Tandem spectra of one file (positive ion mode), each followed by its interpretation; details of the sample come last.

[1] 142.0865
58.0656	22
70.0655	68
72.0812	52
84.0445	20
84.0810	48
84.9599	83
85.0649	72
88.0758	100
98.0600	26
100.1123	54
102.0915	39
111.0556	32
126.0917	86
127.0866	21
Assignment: The ion is C7H12NO2+. Confidence 0.91. Eluted at 35 s.
Annotated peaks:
98.0600: C5H8NO+ (C2H4O lost)
88.0758: C4H10NO+ (C3H2O lost)
85.0649: C5H9O+ (C2H3NO lost)
84.0810: C5H10N+ (C2H2O2 lost)
84.0445: C4H6NO+ (C3H6O lost)
72.0812: C4H10N+ (C3H2O2 lost)
70.0655: C4H8N+ (C3H4O2 lost)
58.0656: C3H8N+ (C4H4O2 lost)

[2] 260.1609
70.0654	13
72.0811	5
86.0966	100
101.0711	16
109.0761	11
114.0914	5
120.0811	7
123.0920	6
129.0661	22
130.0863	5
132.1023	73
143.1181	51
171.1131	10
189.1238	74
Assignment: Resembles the [M+H]+ spectrum of Gly-Ile (CCC(C)C(NC(=O)CN)C(=O)O, m/z 189.1234); the precursor differs by +C3H5NO. That gives C11H21N3O4 ([M+H]+). Treat the relationship as a lead only. Eluted at 56 s.
Annotated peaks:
189.1238: C8H17N2O3+ (C3H5NO lost)
171.1131: C8H15N2O2+ (C3H7NO2 lost)
143.1181: C7H15N2O+ (C4H7NO3 lost)
132.1023: C6H14NO2+ (C5H8N2O2 lost)
130.0863: C6H12NO2+ (C5H10N2O2 lost)
120.0811: C8H10N+ (C3H12N2O4 lost)
86.0966: C5H12N+ (C6H10N2O4 lost)
72.0811: C4H10N+ (C7H12N2O4 lost)
70.0654: C4H8N+ (C7H14N2O4 lost)

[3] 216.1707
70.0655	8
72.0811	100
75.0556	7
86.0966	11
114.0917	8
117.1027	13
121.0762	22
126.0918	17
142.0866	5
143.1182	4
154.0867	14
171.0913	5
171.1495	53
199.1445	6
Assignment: The ion is C10H22N3O2+. Class: Carboxylic acids and derivatives. Confidence 0.96. Eluted at 59 s.
Annotated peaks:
199.1445: C10H19N2O2+ (NH3 lost)
171.1495: C9H19N2O+ (CH3NO lost)
143.1182: C7H15N2O+ (C3H7NO lost)
142.0866: C7H12NO2+ (C3H10N2 lost)
126.0918: C7H12NO+ (C3H10N2O lost)
121.0762: C7H9N2+ (C3H13NO2 lost)
117.1027: C5H13N2O+ (C5H9NO lost)
114.0917: C6H12NO+ (C4H10N2O lost)
86.0966: C5H12N+ (C5H10N2O2 lost)
75.0556: C2H7N2O+ (C8H15NO lost)
72.0811: C4H10N+ (C6H12N2O2 lost)
70.0655: C4H8N+ (C6H14N2O2 lost)

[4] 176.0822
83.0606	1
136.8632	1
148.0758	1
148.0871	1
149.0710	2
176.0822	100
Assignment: C9H10N3O+; most likely C9H9N3O as [M+H]+. No structure assigned. Confidence 0.90. Eluted at 66 s.
Annotated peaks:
176.0822: C9H10N3O+ (precursor)
149.0710: C8H9N2O+ (HCN lost)
148.0871: C8H10N3+ (CO lost)
83.0606: C4H7N2+ (C5H3NO lost)
Candidates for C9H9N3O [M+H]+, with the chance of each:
3-amino-5-methyl-1H-1,6-naphthyridin-2-one, Cc1nccc2[nH]c(=O)c(N)cc12 (0.30)
1,2-dimethylimidazo[4,5-c]pyridine-7-carbaldehyde, Cc1nc2cncc(C=O)c2n1C (0.08)
3-methylidene-1-pyrimidin-5-ylpyrrolidin-2-one, C=C1CCN(c2cncnc2)C1=O (0.06)
not listed (0.56)

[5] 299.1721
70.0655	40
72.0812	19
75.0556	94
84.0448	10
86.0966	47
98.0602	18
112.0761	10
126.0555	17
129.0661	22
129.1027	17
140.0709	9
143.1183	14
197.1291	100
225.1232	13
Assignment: C13H23N4O4+; most likely C13H22N4O4 as [M+H]+. No structure assigned. Confidence 0.85. Eluted at 69 s.
Annotated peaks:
225.1232: C11H17N2O3+ (C2H6N2O lost)
197.1291: C10H17N2O2+ (C3H6N2O2 lost)
143.1183: C7H15N2O+ (C6H8N2O3 lost)
140.0709: C7H10NO2+ (C6H13N3O2 lost)
129.1027: C6H13N2O+ (C7H10N2O3 lost)
129.0661: C5H9N2O2+ (C8H14N2O2 lost)
126.0555: C6H8NO2+ (C7H15N3O2 lost)
112.0761: C6H10NO+ (C7H13N3O3 lost)
98.0602: C5H8NO+
86.0966: C5H12N+
84.0448: C4H6NO+
75.0556: C2H7N2O+
72.0812: C4H10N+
70.0655: C4H8N+

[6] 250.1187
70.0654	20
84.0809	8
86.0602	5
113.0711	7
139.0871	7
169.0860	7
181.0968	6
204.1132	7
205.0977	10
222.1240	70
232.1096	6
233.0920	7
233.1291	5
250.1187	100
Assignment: The ion is C12H16N3O3+. Confidence 0.99. Eluted at 81 s.
Annotated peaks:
250.1187: C12H16N3O3+ (precursor)
233.0920: C12H13N2O3+ (NH3 lost)
222.1240: C11H16N3O2+ (CO lost)
205.0977: C11H13N2O2+ (CH3NO lost)
204.1132: C11H14N3O+ (CH2O2 lost)
181.0968: C9H13N2O2+ (C3H3NO lost)
169.0860: C9H13O3+ (C3H3N3 lost)
139.0871: C7H11N2O+ (C5H5NO2 lost)
113.0711: C5H9N2O+ (C7H7NO2 lost)
86.0602: C4H8NO+ (C8H8N2O2 lost)
84.0809: C5H10N+ (C7H6N2O3 lost)
70.0654: C4H8N+ (C8H8N2O3 lost)

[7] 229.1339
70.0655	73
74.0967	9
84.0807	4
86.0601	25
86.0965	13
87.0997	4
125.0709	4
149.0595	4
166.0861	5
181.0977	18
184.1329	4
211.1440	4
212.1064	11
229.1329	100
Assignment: The ion is C14H17N2O+. Confidence 0.92. Eluted at 116 s.
Annotated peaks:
229.1329: C14H17N2O+ (precursor)
125.0709: C6H9N2O+ (C8H8 lost)
86.0965: C5H12N+ (C9H5NO lost)
86.0601: C4H8NO+ (C10H9N lost)
84.0807: C5H10N+ (C9H7NO lost)
74.0967: C4H12N+ (C10H5NO lost)
70.0655: C4H8N+ (C10H9NO lost)

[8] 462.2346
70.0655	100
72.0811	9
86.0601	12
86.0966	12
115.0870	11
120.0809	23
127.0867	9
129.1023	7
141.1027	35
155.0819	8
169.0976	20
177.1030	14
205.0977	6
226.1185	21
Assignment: C22H32N5O6+; most likely C22H31N5O6 as [M+H]+. No structure assigned. Class: Polypeptides. Confidence 0.97. Eluted at 128 s.
Annotated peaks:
226.1185: C10H16N3O3+
205.0977: C11H13N2O2+
177.1030: C10H13N2O+
169.0976: C8H13N2O2+
155.0819: C7H11N2O2+
141.1027: C7H13N2O+
129.1023: C6H13N2O+
127.0867: C6H11N2O+
120.0809: C8H10N+
115.0870: C5H11N2O+
86.0966: C5H12N+
86.0601: C4H8NO+
72.0811: C4H10N+
70.0655: C4H8N+
Candidates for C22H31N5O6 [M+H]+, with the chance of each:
CC(NC(=O)C(Cc1ccccc1)NC(=O)CNC(=O)C(C)NC(=O)C1CCCN1)C(=O)O (in silico) (0.21)
not listed (0.79)

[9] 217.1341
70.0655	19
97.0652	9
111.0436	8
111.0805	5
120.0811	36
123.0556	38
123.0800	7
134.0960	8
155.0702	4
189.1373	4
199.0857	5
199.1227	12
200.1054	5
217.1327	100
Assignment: C13H17N2O+; most likely C13H16N2O as [M+H]+. No structure assigned. Confidence 0.83. Eluted at 139 s.
Annotated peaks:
217.1327: C13H17N2O+ (precursor)
199.1227: C13H15N2+ (H2O lost)
134.0960: C9H12N+ (C4H5NO lost)
123.0800: C8H11O+ (C5H6N2 lost)
123.0556: C6H7N2O+ (C7H10 lost)
120.0811: C8H10N+ (C5H7NO lost)
111.0805: C7H11O+ (C6H6N2 lost)
97.0652: C6H9O+ (C7H8N2 lost)
70.0655: C4H8N+ (C9H9NO lost)

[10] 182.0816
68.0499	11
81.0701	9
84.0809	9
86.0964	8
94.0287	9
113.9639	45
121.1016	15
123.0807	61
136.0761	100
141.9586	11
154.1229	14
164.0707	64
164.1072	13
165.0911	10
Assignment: C9H12NO3+; most likely C9H11NO3 as [M+H]+. No structure assigned. Confidence 0.81. Eluted at 153 s.
Annotated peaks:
164.0707: C9H10NO2+ (H2O lost)
136.0761: C8H10NO+ (CH2O2 lost)
123.0807: C8H11O+ (CHNO2 lost)
94.0287: C5H4NO+ (C4H8O2 lost)
84.0809: C5H10N+ (C4H2O3 lost)
81.0701: C6H9+ (C3H3NO3 lost)
68.0499: C4H6N+ (C5H6O3 lost)

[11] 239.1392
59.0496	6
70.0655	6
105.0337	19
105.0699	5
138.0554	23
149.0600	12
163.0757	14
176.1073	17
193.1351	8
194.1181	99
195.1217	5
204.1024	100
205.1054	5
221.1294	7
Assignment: The ion is C12H19N2O3+. Confidence 0.99. Eluted at 183 s.
Annotated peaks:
221.1294: C12H17N2O2+ (H2O lost)
204.1024: C12H14NO2+ (H2O + NH3 lost)
194.1181: C11H16NO2+ (CH3NO lost)
176.1073: C11H14NO+ (CH5NO2 lost)
163.0757: C10H11O2+ (C2H8N2O lost)
149.0600: C9H9O2+ (C3H10N2O lost)
138.0554: C7H8NO2+ (C5H11NO lost)
105.0699: C8H9+ (C4H10N2O3 lost)
105.0337: C7H5O+ (C5H14N2O2 lost)
70.0655: C4H8N+ (C8H11NO3 lost)
59.0496: C3H7O+ (C9H12N2O2 lost)

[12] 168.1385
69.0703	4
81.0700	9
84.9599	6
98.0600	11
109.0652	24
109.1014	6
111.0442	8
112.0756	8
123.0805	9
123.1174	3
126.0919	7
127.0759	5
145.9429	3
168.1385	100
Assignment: The ion is C10H18NO+. Confidence 1.00. Eluted at 218 s.
Annotated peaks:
168.1385: C10H18NO+ (precursor)
126.0919: C7H12NO+ (C3H6 lost)
123.1174: C9H15+ (CH3NO lost)
123.0805: C8H11O+ (C2H7N lost)
112.0756: C6H10NO+ (C4H8 lost)
109.1014: C8H13+ (C2H5NO lost)
109.0652: C7H9O+ (C3H9N lost)
98.0600: C5H8NO+ (C5H10 lost)
81.0700: C6H9+ (C4H9NO lost)
69.0703: C5H9+ (C5H9NO lost)

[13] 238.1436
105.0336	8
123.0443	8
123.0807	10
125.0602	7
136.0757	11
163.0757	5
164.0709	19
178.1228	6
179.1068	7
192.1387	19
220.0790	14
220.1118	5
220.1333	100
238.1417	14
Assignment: C13H20NO3+; most likely C13H19NO3 as [M+H]+. No structure assigned. Confidence 0.92. Eluted at 219 s.
Annotated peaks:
238.1417: C13H20NO3+ (precursor)
220.1333: C13H18NO2+ (H2O lost)
192.1387: C12H18NO+ (CH2O2 lost)
179.1068: C11H15O2+ (C2H5NO lost)
178.1228: C11H16NO+ (C2H4O2 lost)
164.0709: C9H10NO2+ (C4H10O lost)
163.0757: C10H11O2+ (C3H9NO lost)
136.0757: C8H10NO+ (C5H10O2 lost)
125.0602: C7H9O2+ (C6H11NO lost)
123.0807: C8H11O+ (C5H9NO2 lost)
123.0443: C7H7O2+ (C6H13NO lost)
105.0336: C7H5O+ (C6H15NO2 lost)

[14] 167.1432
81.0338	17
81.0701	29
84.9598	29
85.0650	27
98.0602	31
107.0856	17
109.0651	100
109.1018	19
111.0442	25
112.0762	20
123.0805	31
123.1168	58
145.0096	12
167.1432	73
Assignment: The ion is C11H19O+. Confidence 1.00. Eluted at 233 s.
Annotated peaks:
167.1432: C11H19O+ (precursor)
123.1168: C9H15+ (C2H4O lost)
123.0805: C8H11O+ (C3H8 lost)
109.1018: C8H13+ (C3H6O lost)
109.0651: C7H9O+ (C4H10 lost)
107.0856: C8H11+ (C3H8O lost)
85.0650: C5H9O+ (C6H10 lost)
81.0701: C6H9+ (C5H10O lost)
81.0338: C5H5O+ (C6H14 lost)

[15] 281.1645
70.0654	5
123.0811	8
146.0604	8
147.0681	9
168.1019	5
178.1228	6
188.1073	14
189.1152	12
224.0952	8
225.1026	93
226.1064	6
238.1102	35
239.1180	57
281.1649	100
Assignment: Ion formula probably C18H21N2O+. Confidence 0.73. Eluted at 285 s.
Annotated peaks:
281.1649: C18H21N2O+ (precursor)
239.1180: C15H15N2O+ (C3H6 lost)
238.1102: C15H14N2O+•
225.1026: C14H13N2O+ (C4H8 lost)
189.1152: C12H15NO+•
188.1073: C12H14NO+ (C6H7N lost)
178.1228: C11H16NO+ (C7H5N lost)
146.0604: C9H8NO+ (C9H13N lost)
123.0811: C8H11O+ (C10H10N2 lost)
70.0654: C4H8N+

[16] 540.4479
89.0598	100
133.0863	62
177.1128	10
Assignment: C28H62NO8+; most likely C28H58O8 as [M+NH4]+. No structure assigned. Class: Organooxygen compounds. Confidence 0.91. Eluted at 424 s.
Candidates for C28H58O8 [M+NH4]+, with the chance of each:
CCCCCCCCCCCCCCOCCOCCOCCOCCOCCOCCOCCO (0.38)
CCCCCCCCCCCCC(C)OCCOCCOCCOCCOCCOCCOCCO (in silico) (0.08)
not listed (0.54)

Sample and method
Organism or sample type: Homo sapiens
Instrument: Q Exactive
Preparation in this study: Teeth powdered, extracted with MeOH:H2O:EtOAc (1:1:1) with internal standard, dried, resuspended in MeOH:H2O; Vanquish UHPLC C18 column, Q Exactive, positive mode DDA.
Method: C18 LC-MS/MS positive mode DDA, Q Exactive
Material: tooth crown (enamel and dentin)
Treatment: hydrogen peroxide bleaching
Dataset: phase 3 300 human teeth samples
